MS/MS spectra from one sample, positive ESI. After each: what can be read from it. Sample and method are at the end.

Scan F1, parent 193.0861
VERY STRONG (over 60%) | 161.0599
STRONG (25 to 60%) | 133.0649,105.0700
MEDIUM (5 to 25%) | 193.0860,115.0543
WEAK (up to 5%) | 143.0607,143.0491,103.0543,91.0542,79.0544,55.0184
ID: Ion formula C11H13O3+; adduct and structure open. Likely class: Phenols. RT = 237 s.
Peaks:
  105.0700 C8H9+
  115.0543 C9H7+
  133.0649 C9H9O+
  161.0599 C10H9O2+
  193.0860 precursor

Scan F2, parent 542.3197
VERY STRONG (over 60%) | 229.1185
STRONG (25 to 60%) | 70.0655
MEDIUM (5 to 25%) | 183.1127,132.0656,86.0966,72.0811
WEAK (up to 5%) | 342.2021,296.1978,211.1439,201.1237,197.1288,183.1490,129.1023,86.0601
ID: Ion formula C25H44N5O8+; adduct and structure open. RT = 238 s.
Peaks:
  70.0655 C4H8N+
  72.0811 C4H10N+
  86.0966 C5H12N+
  132.0656 C5H10NO3+
  183.1127 C9H15N2O2+
  229.1185 C10H17N2O4+

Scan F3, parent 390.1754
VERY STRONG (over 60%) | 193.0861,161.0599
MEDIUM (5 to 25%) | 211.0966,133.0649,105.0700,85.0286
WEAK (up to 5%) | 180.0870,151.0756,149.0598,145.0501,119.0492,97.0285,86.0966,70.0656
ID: Putatively Syringin (C17H24O9, [M+NH4]+): COc1cc(C=CCO)cc(OC)c1OC1OC(CO)C(O)C(O)C1O No standard was run, so an isomer is possible. Belongs to Organic oxygen compounds > Organooxygen compounds. RT = 239 s.
Peaks:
  85.0286 C4H5O2+
  97.0285 C5H5O2+
  105.0700 C8H9+
  119.0492 C8H7O+
  133.0649 C9H9O+
  145.0501 C6H9O4+
  149.0598 C9H9O2+
  151.0756 C9H11O2+
  161.0599 C10H9O2+
  193.0861 C11H13O3+
  211.0966 C11H15O4+

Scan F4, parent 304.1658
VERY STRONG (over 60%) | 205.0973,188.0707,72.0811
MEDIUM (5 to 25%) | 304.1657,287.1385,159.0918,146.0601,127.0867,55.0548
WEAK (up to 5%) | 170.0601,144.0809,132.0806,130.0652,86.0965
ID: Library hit: Val-trp; C16H21N3O3; [M+H]+; CC(C)C(N)C(=O)NC(Cc1c[nH]c2ccccc12)C(=O)O. No standard was run, so an isomer is possible. Belongs to Organic acids and derivatives > Carboxylic acids and derivatives. RT = 239 s.
Peaks:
  55.0548 C4H7+
  72.0811 C4H10N+ valine immonium
  86.0965 C5H12N+
  127.0867 C6H11N2O+
  130.0652 C9H8N+ indolylmethyl (quinolinium)
  132.0806 C9H10N+ from *Cc1c[nH]c2ccccc12
  144.0809 C10H10N+
  146.0601 C9H8NO+
  159.0918 C10H11N2+ tryptophan immonium
  170.0601 C11H8NO+
  188.0707 C11H10NO2+ from *C(Cc1c[nH]c2ccccc12)C(=O)O
  205.0973 C11H13N2O2+ from *NC(Cc1c[nH]c2ccccc12)C(=O)O
  287.1385 C16H19N2O3+
  304.1657 precursor

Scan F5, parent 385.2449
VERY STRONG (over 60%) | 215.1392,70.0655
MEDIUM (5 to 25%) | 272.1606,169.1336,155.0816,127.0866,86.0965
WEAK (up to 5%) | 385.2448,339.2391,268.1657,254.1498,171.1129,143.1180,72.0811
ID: Ion formula C18H33N4O5+; adduct and structure open. Likely class: Polypeptides. RT = 239 s.
Peaks:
  70.0655 C4H8N+
  86.0965 C5H12N+
  127.0866 C6H11N2O+
  155.0816 C7H11N2O2+
  169.1336 C9H17N2O+
  215.1392 C10H19N2O3+
  272.1606 C12H22N3O4+
  385.2448 precursor

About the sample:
Source given for the study: 818|Bacteroides thetaiotaomicron
Acquired on: Q Exactive
Study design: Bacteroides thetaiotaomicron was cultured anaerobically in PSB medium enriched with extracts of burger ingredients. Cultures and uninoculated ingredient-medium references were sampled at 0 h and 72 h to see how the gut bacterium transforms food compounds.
Medium: PSB
Method: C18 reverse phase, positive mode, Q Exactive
Treatment: Lettuce extract
Time: 0 h
Extract: C18 SPE, methanol-water (1:1)
Data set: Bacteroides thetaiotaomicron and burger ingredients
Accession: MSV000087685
